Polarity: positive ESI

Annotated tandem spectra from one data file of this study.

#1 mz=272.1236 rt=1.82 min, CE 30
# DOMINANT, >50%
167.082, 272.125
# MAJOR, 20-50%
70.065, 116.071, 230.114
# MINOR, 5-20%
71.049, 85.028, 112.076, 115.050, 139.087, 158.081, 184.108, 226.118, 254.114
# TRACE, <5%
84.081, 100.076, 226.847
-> Likely formula C11H17N3O5 ([M+H]+, ion C11H18N3O5+). Class: Carboxylic acids and derivatives. Confidence 0.80.
Annotated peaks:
  70.065: C4H8N+
  71.049: C4H7O+
  85.028: C4H5O2+
  112.076: C6H10NO+
  115.050: C4H7N2O2+
  116.071: C5H10NO2+
  139.087: C7H11N2O+
  158.081: C7H12NO3+
  167.082: C8H11N2O2+
  184.108: C8H14N3O2+ (C3H4O3 lost)
  226.118: C10H16N3O3+ (CH2O2 lost)
  230.114: C9H16N3O4+ (C2H2O lost)
  254.114: C11H16N3O4+ (H2O lost)
  272.125: precursor

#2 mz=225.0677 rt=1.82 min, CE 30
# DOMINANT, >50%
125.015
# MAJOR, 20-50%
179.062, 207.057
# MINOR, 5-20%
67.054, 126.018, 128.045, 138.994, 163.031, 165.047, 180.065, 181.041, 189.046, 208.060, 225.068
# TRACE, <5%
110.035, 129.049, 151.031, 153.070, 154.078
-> Likely formula C12H13ClO2 ([M+H]+, ion C12H14ClO2+). Confidence 0.93.
Annotated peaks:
  67.054: C5H7+
  125.015: C7H6Cl+
  138.994: C7H4ClO+ (C5H10O lost)
  163.031: C10H8Cl+ (C2H6O2 lost)
  165.047: C10H10Cl+ (C2H4O2 lost)
  179.062: C11H12Cl+ (CH2O2 lost)
  181.041: C10H10ClO+ (C2H4O lost)
  189.046: C12H10Cl+ (2 H2O lost)
  207.057: C12H12ClO+ (H2O lost)
  225.068: precursor
Possible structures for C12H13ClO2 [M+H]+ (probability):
  2-(2-chlorophenyl)-2-hydroxycyclohexan-1-one, O=C1CCCCC1(O)c1ccccc1Cl: 0.16
  2-(2-chlorophenyl)-5-hydroxycyclohexan-1-one, O=C1CC(O)CCC1c1ccccc1Cl: 0.04
  other: 0.80

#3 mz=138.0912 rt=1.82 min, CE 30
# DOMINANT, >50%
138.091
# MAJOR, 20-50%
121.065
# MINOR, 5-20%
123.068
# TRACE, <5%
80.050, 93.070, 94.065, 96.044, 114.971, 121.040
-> Ion formula C8H12NO+; adduct and structure open. May be an in-source fragment. Confidence 1.00.
Annotated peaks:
  93.070: C7H9+ (CH3NO lost)
  94.065: C6H8N+ (C2H4O lost)
  121.065: C8H9O+ (NH3 lost)
  138.091: precursor

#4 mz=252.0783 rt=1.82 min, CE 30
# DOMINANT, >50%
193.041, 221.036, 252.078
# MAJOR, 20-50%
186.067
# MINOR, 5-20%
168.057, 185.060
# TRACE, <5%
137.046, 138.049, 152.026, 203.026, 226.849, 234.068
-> Level 4: C13H14ClNO2 | [M+H]+.
Annotated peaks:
  168.057: C9H11ClN+ (C4H4O2 lost)
  186.067: C9H13ClNO+ (C4H2O lost)
  193.041: C11H10ClO+ (C2H5NO lost)
  221.036: C12H10ClO2+ (CH5N lost)
  234.068: C13H13ClNO+ (H2O lost)
  252.078: precursor

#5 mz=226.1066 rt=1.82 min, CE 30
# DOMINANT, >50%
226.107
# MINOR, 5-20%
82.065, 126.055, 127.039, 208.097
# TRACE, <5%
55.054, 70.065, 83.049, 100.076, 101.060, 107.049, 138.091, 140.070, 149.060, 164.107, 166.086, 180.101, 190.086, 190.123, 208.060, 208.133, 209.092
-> Ion formula C11H16NO4+; adduct and structure open. Confidence 0.98.
Annotated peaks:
  55.054: C4H7+
  70.065: C4H8N+
  82.065: C5H8N+
  83.049: C5H7O+
  100.076: C5H10NO+
  101.060: C5H9O2+
  107.049: C7H7O+
  126.055: C6H8NO2+
  127.039: C6H7O3+ (C5H9NO lost)
  138.091: C8H12NO+ (C3H4O3 lost)
  140.070: C7H10NO2+ (C4H6O2 lost)
  149.060: C9H9O2+ (C2H7NO2 lost)
  164.107: C10H14NO+ (CH2O3 lost)
  166.086: C9H12NO2+ (C2H4O2 lost)
  180.101: C10H14NO2+ (CH2O2 lost)
  190.086: C11H12NO2+ (2 H2O lost)
  208.097: C11H14NO3+ (H2O lost)
  226.107: precursor

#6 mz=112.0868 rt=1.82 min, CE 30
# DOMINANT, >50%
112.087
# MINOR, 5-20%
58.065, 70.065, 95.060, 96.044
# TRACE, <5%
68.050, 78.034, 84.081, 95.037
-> Ion formula C5H10N3+; adduct and structure open. Confidence 1.00.
Annotated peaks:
  58.065: C3H8N+ (C2H2N2 lost)
  68.050: C4H6N+ (CH4N2 lost)
  70.065: C4H8N+ (CH2N2 lost)
  95.060: C5H7N2+ (NH3 lost)
  112.087: precursor

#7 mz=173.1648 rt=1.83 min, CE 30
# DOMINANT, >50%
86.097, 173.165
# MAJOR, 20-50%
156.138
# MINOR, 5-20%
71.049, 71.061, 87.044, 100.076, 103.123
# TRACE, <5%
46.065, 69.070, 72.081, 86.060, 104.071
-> Likely formula C9H20N2O ([M+H]+, ion C9H21N2O+). Class: Carboximidic acids and derivatives. Confidence 0.97.
Annotated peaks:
  46.065: C2H8N+
  71.049: C4H7O+
  71.061: C3H7N2+
  72.081: C4H10N+
  86.097: C5H12N+ (C4H9NO lost)
  100.076: C5H10NO+ (C4H11N lost)
  103.123: C5H15N2+ (C4H6O lost)
  156.138: C9H18NO+ (NH3 lost)
  173.165: precursor
Possible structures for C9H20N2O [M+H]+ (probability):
  N-(5-aminopentyl)butanamide, CCCC(=O)NCCCCCN (in silico): 0.11
  N-(5-aminopentyl)-2-methylpropanamide, CC(C)C(=O)NCCCCCN: 0.05
  other: 0.84

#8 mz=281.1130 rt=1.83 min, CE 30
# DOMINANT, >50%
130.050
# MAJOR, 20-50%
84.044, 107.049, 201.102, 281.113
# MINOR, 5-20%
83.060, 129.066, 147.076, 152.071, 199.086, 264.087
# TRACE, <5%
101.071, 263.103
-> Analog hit: a known compound | NC(=O)CCC(NC(=O)CCc1ccccc1)C(=O)O | [M+H]+ | delta +1.9793 | +O -CH2. Ion C13H17N2O5+, neutral C13H16N2O5. The formula is firmer than the structure.
Annotated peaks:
  83.060: C4H7N2+
  84.044: C4H6NO+
  101.071: C4H9N2O+
  107.049: C7H7O+
  129.066: C5H9N2O2+
  130.050: C5H8NO3+
  147.076: C5H11N2O3+
  152.071: C8H10NO2+
  263.103: C13H15N2O4+ (H2O lost)
  264.087: C13H14NO5+ (NH3 lost)
  281.113: precursor

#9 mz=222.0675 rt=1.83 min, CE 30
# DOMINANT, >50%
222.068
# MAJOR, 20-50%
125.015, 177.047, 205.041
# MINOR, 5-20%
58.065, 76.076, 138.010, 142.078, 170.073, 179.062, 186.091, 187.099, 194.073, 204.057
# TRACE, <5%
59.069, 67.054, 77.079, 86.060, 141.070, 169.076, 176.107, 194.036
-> Likely formula C12H12ClNO ([M+H]+, ion C12H13ClNO+). Class: Benzene and substituted derivatives. Confidence 0.91.
Annotated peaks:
  58.065: C3H8N+
  67.054: C5H7+
  86.060: C4H8NO+
  125.015: C7H6Cl+ (C5H7NO lost)
  138.010: C7H5ClN+ (C5H8O lost)
  141.070: C11H9+ (CH4ClNO lost)
  142.078: C11H10+•
  177.047: C11H10Cl+ (CH3NO lost)
  179.062: C11H12Cl+ (HNCO lost)
  186.091: C12H12NO+ (HCl lost)
  187.099: C12H13NO+•
  194.036: C10H9ClNO+ (C2H4 lost)
  194.073: C11H13ClN+ (CO lost)
  204.057: C12H11ClN+ (H2O lost)
  205.041: C12H10ClO+ (NH3 lost)
  222.068: precursor
Possible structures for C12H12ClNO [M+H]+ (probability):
  Dehydronorketamine, NC1(c2ccccc2Cl)CCC=CC1=O: 0.30
  other: 0.70

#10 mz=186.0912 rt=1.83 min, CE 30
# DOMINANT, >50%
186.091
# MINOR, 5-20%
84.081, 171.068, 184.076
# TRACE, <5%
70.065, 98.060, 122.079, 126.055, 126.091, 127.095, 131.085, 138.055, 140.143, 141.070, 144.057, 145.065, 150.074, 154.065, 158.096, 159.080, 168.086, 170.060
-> Level 4: C12H12NO+.
Annotated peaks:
  70.065: C4H8N+
  98.060: C5H8NO+ (C7H4 lost)
  131.085: C10H11+ (C2HNO lost)
  141.070: C11H9+ (CH3NO lost)
  144.057: C10H8O+•
  145.065: C10H9O+ (C2H3N lost)
  154.065: C11H8N+ (CH4O lost)
  158.096: C11H12N+ (CO lost)
  159.080: C11H11O+ (HCN lost)
  170.060: C11H8NO+ (CH4 lost)
  171.068: C11H9NO+•
  186.091: precursor

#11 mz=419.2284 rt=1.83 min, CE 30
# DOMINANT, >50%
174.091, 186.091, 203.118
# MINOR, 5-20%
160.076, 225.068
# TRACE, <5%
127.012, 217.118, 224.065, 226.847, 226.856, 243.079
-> Unassigned.

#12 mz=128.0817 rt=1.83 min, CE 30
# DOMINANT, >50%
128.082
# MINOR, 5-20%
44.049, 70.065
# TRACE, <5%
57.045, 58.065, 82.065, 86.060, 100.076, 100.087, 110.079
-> Ion formula C5H10N3O+; adduct and structure open. Confidence 0.98.
Annotated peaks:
  44.049: C2H6N+ (C3H4N2O lost)
  57.045: C2H5N2+ (C3H5NO lost)
  58.065: C3H8N+ (C2H2N2O lost)
  70.065: C4H8N+ (CH2N2O lost)
  86.060: C4H8NO+ (CH2N2 lost)
  100.087: C4H10N3+ (CO lost)
  128.082: precursor

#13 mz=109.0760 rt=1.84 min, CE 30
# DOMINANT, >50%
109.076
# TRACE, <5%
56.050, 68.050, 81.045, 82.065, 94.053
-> Ion formula C6H9N2+; adduct and structure open. May be an in-source fragment. Confidence 1.00.
Annotated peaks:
  56.050: C3H6N+ (C3H3N lost)
  68.050: C4H6N+ (C2H3N lost)
  81.045: C4H5N2+ (C2H4 lost)
  82.065: C5H8N+ (HCN lost)
  94.053: C5H6N2+•
  109.076: precursor

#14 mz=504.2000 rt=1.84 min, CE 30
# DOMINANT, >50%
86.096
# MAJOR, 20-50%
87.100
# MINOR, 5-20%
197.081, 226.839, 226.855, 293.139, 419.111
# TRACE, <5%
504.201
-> No confident match or formula.

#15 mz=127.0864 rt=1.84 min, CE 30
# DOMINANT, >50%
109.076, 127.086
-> Likely formula C6H10N2O ([M+H]+, ion C6H11N2O+). Confidence 0.95.
Annotated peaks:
  109.076: C6H9N2+ (H2O lost)
  127.086: precursor

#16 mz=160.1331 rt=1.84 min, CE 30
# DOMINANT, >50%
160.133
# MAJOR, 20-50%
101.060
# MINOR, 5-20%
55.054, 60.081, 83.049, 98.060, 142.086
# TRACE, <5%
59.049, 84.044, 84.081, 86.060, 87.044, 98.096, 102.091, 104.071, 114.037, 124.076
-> Ion formula C8H18NO2+; adduct and structure open. Confidence 1.00.
Annotated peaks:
  55.054: C4H7+
  59.049: C3H7O+
  60.081: C3H10N+
  83.049: C5H7O+ (C3H11NO lost)
  84.081: C5H10N+ (C3H8O2 lost)
  86.060: C4H8NO+ (C4H10O lost)
  87.044: C4H7O2+ (C4H11N lost)
  98.060: C5H8NO+ (C3H10O lost)
  98.096: C6H12N+ (C2H6O2 lost)
  101.060: C5H9O2+ (C3H9N lost)
  102.091: C5H12NO+ (C3H6O lost)
  104.071: C4H10NO2+ (C4H8 lost)
  160.133: precursor

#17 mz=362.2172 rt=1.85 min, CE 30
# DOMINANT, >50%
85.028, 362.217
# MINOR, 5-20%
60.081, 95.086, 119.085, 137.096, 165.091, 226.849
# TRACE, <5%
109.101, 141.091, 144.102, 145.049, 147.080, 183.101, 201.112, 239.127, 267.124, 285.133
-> Lipid CAR 10:1;O3 (C17H31NO7, [M+H]+); chains and positions are not fixed. Confidence 0.95.
Annotated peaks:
  60.081: C3H10N+
  85.028: C4H5O2+
  95.086: C7H11+
  109.101: C8H13+
  119.085: C9H11+
  137.096: C9H13O+
  144.102: C7H14NO2+
  145.049: C6H9O4+
  147.080: C10H11O+
  165.091: C10H13O2+
  183.101: C10H15O3+
  362.217: precursor

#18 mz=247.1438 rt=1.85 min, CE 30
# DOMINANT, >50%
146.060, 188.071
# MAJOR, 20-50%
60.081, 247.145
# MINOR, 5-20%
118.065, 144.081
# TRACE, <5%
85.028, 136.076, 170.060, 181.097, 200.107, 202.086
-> C14H18N2O2, seen as [M+H]+. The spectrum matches Hypaphorine, C[N+](C)(C)C(Cc1c[nH]c2ccccc12)C(=O)[O-] (MSI level 2).
Annotated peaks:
  60.081: C3H10N+ protonated trimethylamine
  118.065: C8H8N+ (piece *c1c[nH]c2ccccc12)
  144.081: C10H10N+
  146.060: C9H8NO+
  170.060: C11H8NO+ (C3H11NO lost)
  188.071: C11H10NO2+ (C3H9N lost)
  247.145: precursor

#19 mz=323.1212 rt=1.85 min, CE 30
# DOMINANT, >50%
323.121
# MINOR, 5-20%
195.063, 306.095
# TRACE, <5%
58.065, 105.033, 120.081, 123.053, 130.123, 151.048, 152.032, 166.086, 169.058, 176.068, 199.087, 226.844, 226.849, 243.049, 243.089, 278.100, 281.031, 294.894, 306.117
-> Likely formula C13H20N2O6 ([M+Na]+, ion C13H20N2NaO6+). Confidence 0.93.
Annotated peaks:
  58.065: C3H8N+
  105.033: C7H5O+
  120.081: C8H10N+
  123.053: C4H8N2NaO+
  130.123: C7H16NO+
  151.048: C5H8N2NaO2+
  152.032: C5H7NNaO3+
  166.086: C9H12NO2+
  169.058: C5H10N2NaO3+
  176.068: C8H11NNaO2+
  195.063: C8H12NaO4+
  199.087: C12H11N2O+
  278.100: C12H17NNaO5+ (CH3NO lost)
  306.095: C13H17NNaO6+ (NH3 lost)
  323.121: precursor

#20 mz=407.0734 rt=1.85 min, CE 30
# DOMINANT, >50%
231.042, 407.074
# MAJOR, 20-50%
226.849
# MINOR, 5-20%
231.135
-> Ion formula C17H20KO9+; adduct and structure open. This ion alone may not settle the call. Confidence 0.95.
Annotated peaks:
  231.042: C11H12KO3+
  407.074: precursor
